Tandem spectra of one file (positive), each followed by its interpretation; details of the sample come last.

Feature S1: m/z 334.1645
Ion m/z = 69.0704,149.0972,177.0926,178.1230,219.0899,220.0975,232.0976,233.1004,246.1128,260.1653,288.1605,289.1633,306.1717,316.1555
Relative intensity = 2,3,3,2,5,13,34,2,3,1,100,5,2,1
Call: Ion C18H24NO5+, likely [M+H]+ of C18H23NO5; structure open. Confidence 0.93. RT = 674 s.
Peak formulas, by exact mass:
- 220.0975 C12H14NO3+
- 232.0976 C13H14NO3+
- 288.1605 C17H22NO3+

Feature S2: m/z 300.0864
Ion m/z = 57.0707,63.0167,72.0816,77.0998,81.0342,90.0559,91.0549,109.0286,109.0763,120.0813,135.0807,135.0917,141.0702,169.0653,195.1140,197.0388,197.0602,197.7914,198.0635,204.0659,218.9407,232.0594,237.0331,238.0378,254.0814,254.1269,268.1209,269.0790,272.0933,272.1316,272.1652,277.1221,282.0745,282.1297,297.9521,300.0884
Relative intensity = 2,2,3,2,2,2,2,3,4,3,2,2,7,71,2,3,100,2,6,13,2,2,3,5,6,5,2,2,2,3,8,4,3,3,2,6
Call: Ion formula C16H14NO5+; adduct and structure open. Confidence 0.96. RT = 674 s.
Peak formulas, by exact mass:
- 141.0702 C11H9+
- 169.0653 C12H9O+
- 197.0602 C13H9O2+
- 204.0659 C11H10NO3+
- 254.0814 C15H12NO3+
- 300.0884 C16H14NO5+ (precursor)

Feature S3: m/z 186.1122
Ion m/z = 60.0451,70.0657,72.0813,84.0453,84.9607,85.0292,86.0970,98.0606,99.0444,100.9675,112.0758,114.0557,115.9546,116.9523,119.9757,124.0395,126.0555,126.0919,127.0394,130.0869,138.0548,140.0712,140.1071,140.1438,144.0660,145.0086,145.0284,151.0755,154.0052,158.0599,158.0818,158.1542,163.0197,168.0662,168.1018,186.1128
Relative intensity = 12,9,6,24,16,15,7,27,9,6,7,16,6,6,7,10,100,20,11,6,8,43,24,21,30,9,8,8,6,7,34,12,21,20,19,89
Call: Ion formula C9H16NO3+; adduct and structure open. Confidence 0.98. RT = 676 s.
Peak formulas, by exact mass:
- 60.0451 C2H6NO+
- 70.0657 C4H8N+
- 72.0813 C4H10N+
- 84.0453 C4H6NO+
- 85.0292 C4H5O2+
- 86.0970 C5H12N+
- 98.0606 C5H8NO+
- 99.0444 C5H7O2+
- 112.0758 C6H10NO+
- 114.0557 C5H8NO2+
- 124.0395 C6H6NO2+
- 126.0555 C6H8NO2+
- 126.0919 C7H12NO+
- 127.0394 C6H7O3+
- 130.0869 C6H12NO2+
- 138.0548 C7H8NO2+
- 140.0712 C7H10NO2+
- 140.1071 C8H14NO+
- 144.0660 C6H10NO3+
- 151.0755 C9H11O2+
- 158.0818 C7H12NO3+
- 168.1018 C9H14NO2+
- 186.1128 C9H16NO3+ (precursor)

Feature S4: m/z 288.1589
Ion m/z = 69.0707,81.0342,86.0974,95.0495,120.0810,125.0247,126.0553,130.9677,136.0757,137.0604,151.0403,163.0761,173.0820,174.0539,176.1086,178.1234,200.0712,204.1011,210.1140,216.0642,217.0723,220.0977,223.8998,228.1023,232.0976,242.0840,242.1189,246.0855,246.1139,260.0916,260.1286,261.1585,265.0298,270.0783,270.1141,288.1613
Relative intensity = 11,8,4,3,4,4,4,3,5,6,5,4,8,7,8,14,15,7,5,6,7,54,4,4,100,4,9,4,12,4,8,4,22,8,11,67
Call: Ion formula C17H22NO3+; adduct and structure open. May be an in-source fragment. Confidence 0.97. RT = 673 s.
Peak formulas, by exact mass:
- 69.0707 C5H9+
- 81.0342 C5H5O+
- 125.0247 C6H5O3+
- 126.0553 C6H8NO2+
- 136.0757 C8H10NO+
- 137.0604 C8H9O2+
- 151.0403 C8H7O3+
- 163.0761 C10H11O2+
- 176.1086 C11H14NO+
- 178.1234 C11H16NO+
- 200.0712 C12H10NO2+
- 210.1140 C11H16NO3+
- 220.0977 C12H14NO3+
- 228.1023 C14H14NO2+
- 232.0976 C13H14NO3+
- 242.1189 C15H16NO2+
- 246.1139 C14H16NO3+
- 260.1286 C15H18NO3+
- 288.1613 C17H22NO3+ (precursor)

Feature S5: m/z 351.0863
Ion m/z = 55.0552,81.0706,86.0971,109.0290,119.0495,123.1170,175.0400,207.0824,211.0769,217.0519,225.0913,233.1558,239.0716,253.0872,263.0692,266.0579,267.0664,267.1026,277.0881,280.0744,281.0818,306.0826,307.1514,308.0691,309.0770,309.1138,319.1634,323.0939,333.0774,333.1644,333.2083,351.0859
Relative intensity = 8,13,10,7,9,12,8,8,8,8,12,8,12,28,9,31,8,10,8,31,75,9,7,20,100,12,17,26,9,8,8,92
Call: Ion formula C20H15O6+; adduct and structure open. Confidence 1.00. RT = 669 s.
Peak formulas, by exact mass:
- 55.0552 C4H7+
- 109.0290 C6H5O2+
- 119.0495 C8H7O+
- 175.0400 C10H7O3+
- 211.0769 C14H11O2+
- 239.0716 C15H11O3+
- 253.0872 C16H13O3+
- 266.0579 C16H10O4+•
- 267.0664 C16H11O4+
- 267.1026 C17H15O3+
- 277.0881 C18H13O3+
- 280.0744 C17H12O4+•
- 281.0818 C17H13O4+
- 308.0691 C18H12O5+•
- 309.0770 C18H13O5+
- 323.0939 C19H15O5+
- 333.0774 C20H13O5+
- 351.0859 C20H15O6+ (precursor)

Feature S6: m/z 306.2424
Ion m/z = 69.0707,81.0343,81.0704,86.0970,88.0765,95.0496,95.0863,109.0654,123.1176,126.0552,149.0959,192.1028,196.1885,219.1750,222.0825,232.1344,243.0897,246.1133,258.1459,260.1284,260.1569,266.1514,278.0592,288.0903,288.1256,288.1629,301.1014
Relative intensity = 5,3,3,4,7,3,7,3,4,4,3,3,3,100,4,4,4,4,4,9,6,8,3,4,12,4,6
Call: Ion formula C19H32NO2+; adduct and structure open. Confidence 0.98. RT = 670 s.
Peak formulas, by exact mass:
- 69.0707 C5H9+
- 86.0970 C5H12N+
- 88.0765 C4H10NO+
- 95.0863 C7H11+
- 219.1750 C15H23O+

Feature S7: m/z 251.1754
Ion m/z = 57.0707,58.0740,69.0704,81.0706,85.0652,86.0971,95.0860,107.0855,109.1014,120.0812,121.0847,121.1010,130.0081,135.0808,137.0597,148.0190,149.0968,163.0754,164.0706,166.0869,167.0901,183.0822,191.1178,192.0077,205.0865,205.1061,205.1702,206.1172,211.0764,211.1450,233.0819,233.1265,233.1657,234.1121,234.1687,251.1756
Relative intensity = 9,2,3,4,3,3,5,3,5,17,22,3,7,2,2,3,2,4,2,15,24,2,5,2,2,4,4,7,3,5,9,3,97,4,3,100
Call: Ion formula C14H23N2O2+; adduct and structure open. Confidence 0.98. RT = 677 s.
Peak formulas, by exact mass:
- 57.0707 C4H9+
- 95.0860 C7H11+
- 109.1014 C8H13+
- 120.0812 C8H10N+
- 163.0754 C10H11O2+
- 166.0869 C9H12NO2+
- 191.1178 C11H15N2O+
- 211.1450 C11H19N2O2+
- 233.1657 C14H21N2O+
- 251.1756 C14H23N2O2+ (precursor)

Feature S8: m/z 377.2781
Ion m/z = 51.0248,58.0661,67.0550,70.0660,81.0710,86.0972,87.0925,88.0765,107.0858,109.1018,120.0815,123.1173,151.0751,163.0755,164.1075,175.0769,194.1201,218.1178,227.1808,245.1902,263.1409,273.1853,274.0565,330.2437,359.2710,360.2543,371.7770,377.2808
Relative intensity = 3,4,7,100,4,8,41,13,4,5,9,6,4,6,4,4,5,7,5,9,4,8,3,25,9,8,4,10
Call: Ion formula C22H37N2O3+; adduct and structure open. Confidence 0.99. RT = 674 s.
Peak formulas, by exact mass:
- 67.0550 C5H7+
- 70.0660 C4H8N+
- 86.0972 C5H12N+
- 87.0925 C4H11N2+
- 88.0765 C4H10NO+
- 107.0858 C8H11+
- 109.1018 C8H13+
- 120.0815 C8H10N+
- 123.1173 C9H15+
- 151.0751 C9H11O2+
- 163.0755 C10H11O2+
- 175.0769 C11H11O2+
- 218.1178 C13H16NO2+
- 227.1808 C17H23+
- 245.1902 C17H25O+
- 263.1409 C14H19N2O3+
- 273.1853 C18H25O2+
- 330.2437 C21H32NO2+
- 359.2710 C22H35N2O2+
- 360.2543 C22H34NO3+
- 377.2808 C22H37N2O3+ (precursor)

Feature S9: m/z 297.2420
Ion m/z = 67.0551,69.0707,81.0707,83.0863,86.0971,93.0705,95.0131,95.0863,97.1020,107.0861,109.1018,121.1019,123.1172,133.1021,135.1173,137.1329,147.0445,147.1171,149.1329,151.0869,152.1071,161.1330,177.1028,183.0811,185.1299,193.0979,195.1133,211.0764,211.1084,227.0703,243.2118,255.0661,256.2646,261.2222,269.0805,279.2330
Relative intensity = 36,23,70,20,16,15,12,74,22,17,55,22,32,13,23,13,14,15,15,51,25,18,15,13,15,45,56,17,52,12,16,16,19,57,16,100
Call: Level 4: C18H33O3+. RT = 676 s.
Peak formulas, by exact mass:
- 67.0551 C5H7+
- 69.0707 C5H9+
- 81.0707 C6H9+
- 83.0863 C6H11+
- 93.0705 C7H9+
- 95.0131 C5H3O2+
- 95.0863 C7H11+
- 97.1020 C7H13+
- 107.0861 C8H11+
- 109.1018 C8H13+
- 121.1019 C9H13+
- 123.1172 C9H15+
- 133.1021 C10H13+
- 135.1173 C10H15+
- 137.1329 C10H17+
- 147.1171 C11H15+
- 149.1329 C11H17+
- 161.1330 C12H17+
- 243.2118 C18H27+
- 261.2222 C18H29O+
- 279.2330 C18H31O2+

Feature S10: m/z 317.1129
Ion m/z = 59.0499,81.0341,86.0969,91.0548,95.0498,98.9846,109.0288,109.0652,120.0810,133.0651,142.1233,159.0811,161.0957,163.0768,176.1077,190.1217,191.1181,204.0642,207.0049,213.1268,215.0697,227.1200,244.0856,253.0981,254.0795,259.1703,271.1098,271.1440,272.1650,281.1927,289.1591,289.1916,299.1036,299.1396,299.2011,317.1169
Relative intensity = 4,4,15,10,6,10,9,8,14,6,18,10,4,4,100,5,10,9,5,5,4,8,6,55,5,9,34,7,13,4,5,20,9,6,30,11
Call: Ion C16H17N2O5+, likely [M+H]+ of C16H16N2O5; structure open. Confidence 0.82. RT = 672 s.
Peak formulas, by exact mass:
- 59.0499 C3H7O+
- 91.0548 C7H7+
- 95.0498 C6H7O+
- 109.0288 C6H5O2+
- 109.0652 C7H9O+
- 120.0810 C8H10N+
- 133.0651 C9H9O+
- 159.0811 C11H11O+
- 163.0768 C10H11O2+
- 176.1077 C11H14NO+
- 253.0981 C15H13N2O2+
- 271.1098 C15H15N2O3+
- 299.1036 C16H15N2O4+
- 317.1169 C16H17N2O5+ (precursor)

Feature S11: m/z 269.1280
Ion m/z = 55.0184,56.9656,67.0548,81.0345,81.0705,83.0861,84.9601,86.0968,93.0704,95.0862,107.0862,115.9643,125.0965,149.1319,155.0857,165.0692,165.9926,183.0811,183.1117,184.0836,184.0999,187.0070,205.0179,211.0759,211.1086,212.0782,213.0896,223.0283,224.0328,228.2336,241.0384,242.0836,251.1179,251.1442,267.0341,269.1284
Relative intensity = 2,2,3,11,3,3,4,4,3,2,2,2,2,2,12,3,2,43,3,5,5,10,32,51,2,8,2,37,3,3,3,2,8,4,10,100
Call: Ion formula C16H17N2O2+; adduct and structure open. This ion alone may not settle the call. Confidence 0.93. RT = 678 s.
Peak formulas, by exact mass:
- 55.0184 C3H3O+
- 67.0548 C5H7+
- 81.0345 C5H5O+
- 81.0705 C6H9+
- 83.0861 C6H11+
- 93.0704 C7H9+
- 95.0862 C7H11+
- 107.0862 C8H11+
- 125.0965 C8H13O+
- 155.0857 C12H11+
- 183.0811 C13H11O+
- 184.0999 C12H12N2+•
- 211.0759 C14H11O2+
- 269.1284 C16H17N2O2+ (precursor)

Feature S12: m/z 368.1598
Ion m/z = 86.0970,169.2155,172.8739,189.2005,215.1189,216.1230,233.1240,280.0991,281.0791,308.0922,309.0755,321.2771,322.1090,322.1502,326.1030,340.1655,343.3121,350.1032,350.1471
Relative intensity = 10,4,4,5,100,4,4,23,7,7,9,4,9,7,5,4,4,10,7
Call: Ion formula C20H22N3O4+; adduct and structure open. This ion alone may not settle the call. Confidence 0.93. RT = 670 s.
Peak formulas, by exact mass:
- 86.0970 C5H12N+
- 215.1189 C13H15N2O+
- 280.0991 C17H14NO3+
- 308.0922 C18H14NO4+
- 322.1090 C19H16NO4+

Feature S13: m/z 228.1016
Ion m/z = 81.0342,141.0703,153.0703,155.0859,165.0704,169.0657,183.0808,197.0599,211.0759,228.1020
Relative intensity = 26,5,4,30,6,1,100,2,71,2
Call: Ion formula C14H14NO2+; adduct and structure open. Confidence 0.96. RT = 678 s.
Peak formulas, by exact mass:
- 81.0342 C5H5O+
- 141.0703 C11H9+
- 155.0859 C12H11+
- 165.0704 C13H9+
- 183.0808 C13H11O+
- 211.0759 C14H11O2+
- 228.1020 C14H14NO2+ (precursor)

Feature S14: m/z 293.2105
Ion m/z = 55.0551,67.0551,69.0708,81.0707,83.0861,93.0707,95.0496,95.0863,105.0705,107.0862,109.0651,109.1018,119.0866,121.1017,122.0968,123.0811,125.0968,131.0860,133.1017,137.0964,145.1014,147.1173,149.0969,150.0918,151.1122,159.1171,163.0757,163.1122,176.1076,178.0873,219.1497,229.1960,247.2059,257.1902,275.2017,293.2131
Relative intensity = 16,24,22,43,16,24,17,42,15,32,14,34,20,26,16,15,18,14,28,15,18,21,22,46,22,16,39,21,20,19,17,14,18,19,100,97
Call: Ion formula C18H29O3+; adduct and structure open. Confidence 0.99. RT = 670 s.
Peak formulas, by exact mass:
- 55.0551 C4H7+
- 67.0551 C5H7+
- 69.0708 C5H9+
- 81.0707 C6H9+
- 83.0861 C6H11+
- 93.0707 C7H9+
- 95.0496 C6H7O+
- 95.0863 C7H11+
- 105.0705 C8H9+
- 107.0862 C8H11+
- 109.0651 C7H9O+
- 109.1018 C8H13+
- 119.0866 C9H11+
- 121.1017 C9H13+
- 123.0811 C8H11O+
- 125.0968 C8H13O+
- 131.0860 C10H11+
- 133.1017 C10H13+
- 137.0964 C9H13O+
- 145.1014 C11H13+
- 147.1173 C11H15+
- 149.0969 C10H13O+
- 151.1122 C10H15O+
- 159.1171 C12H15+
- 163.0757 C10H11O2+
- 163.1122 C11H15O+
- 229.1960 C17H25+
- 247.2059 C17H27O+
- 275.2017 C18H27O2+
- 293.2131 C18H29O3+ (precursor)

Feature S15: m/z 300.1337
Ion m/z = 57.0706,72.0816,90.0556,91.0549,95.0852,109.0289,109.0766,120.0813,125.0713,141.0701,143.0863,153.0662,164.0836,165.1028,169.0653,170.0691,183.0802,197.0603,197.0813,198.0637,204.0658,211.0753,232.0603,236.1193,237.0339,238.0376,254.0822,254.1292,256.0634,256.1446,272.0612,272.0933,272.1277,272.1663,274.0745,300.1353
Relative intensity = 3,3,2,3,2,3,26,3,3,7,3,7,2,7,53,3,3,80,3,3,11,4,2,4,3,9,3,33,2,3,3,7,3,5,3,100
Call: Formula only (level 4): C16H17N3O3, [M+H]+. RT = 677 s.
Peak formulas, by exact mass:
- 57.0706 C4H9+
- 109.0766 C6H9N2+
- 141.0701 C11H9+
- 153.0662 C7H9N2O2+
- 165.1028 C9H13N2O+
- 169.0653 C12H9O+
- 197.0603 C13H9O2+
- 204.0658 C11H10NO3+
- 236.1193 C15H14N3+
- 254.1292 C15H16N3O+
- 300.1353 C16H18N3O3+ (precursor)

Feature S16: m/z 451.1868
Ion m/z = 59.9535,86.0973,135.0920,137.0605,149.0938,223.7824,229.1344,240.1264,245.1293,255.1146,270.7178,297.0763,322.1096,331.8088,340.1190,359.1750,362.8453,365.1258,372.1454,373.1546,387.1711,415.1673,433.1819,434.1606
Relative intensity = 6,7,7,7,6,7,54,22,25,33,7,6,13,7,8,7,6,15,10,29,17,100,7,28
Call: Ion formula C25H27N2O6+; adduct and structure open. Confidence 0.96. RT = 673 s.
Peak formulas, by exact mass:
- 86.0973 C5H12N+
- 135.0920 C8H11N2+
- 137.0605 C8H9O2+
- 229.1344 C14H17N2O+
- 240.1264 C15H16N2O+•
- 245.1293 C14H17N2O2+
- 255.1146 C15H15N2O2+
- 297.0763 C17H13O5+
- 322.1096 C19H16NO4+
- 340.1190 C19H18NO5+
- 372.1454 C20H22NO6+
- 373.1546 C20H23NO6+•
- 387.1711 C24H23N2O3+
- 415.1673 C25H23N2O4+
- 434.1606 C25H24NO6+

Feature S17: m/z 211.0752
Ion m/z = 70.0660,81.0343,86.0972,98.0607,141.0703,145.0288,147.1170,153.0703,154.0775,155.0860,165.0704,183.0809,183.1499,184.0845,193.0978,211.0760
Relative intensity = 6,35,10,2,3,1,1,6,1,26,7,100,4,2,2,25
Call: Level 4: C14H11O2+. RT = 673 s.
Peak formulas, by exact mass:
- 81.0343 C5H5O+
- 153.0703 C12H9+
- 155.0860 C12H11+
- 165.0704 C13H9+
- 183.0809 C13H11O+
- 211.0760 C14H11O2+ (precursor)

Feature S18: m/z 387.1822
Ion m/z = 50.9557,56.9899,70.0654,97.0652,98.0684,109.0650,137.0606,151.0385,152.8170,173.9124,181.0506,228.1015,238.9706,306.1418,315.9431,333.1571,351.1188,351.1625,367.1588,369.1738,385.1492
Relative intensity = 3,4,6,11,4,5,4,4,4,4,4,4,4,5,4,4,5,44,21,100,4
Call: C20H24FN4O3+ fits the precursor and fragments; [M+H]+ of C20H23FN4O3. Structure not assigned. RT = 679 s.
Peak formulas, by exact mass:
- 70.0654 C4H8N+
- 97.0652 C6H9O+
- 109.0650 C7H9O+
- 306.1418 C19H17FN3+
- 351.1625 C20H20FN4O+
- 369.1738 C20H22FN4O2+

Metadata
Source given for the study: cereal vinegar sediment (food)
Mass spectrometer: Q Exactive HF-X
Preparation in this study: 100 mg sediment extracted with 80% methanol containing 2-chlorophenylalanine, bead grinding, ultrasonication, centrifugation, 0.22 um filtration. Vanquish UHPLC, HSS T3 column, Q Exactive HF-X, positive mode, DDA HCD.
Extract: 80% methanol
Method: positive mode, HSS T3, Q Exactive HF-X
Material: cereal vinegar sediment
Data set: LC-MS raw data for cereal vinegar sediments
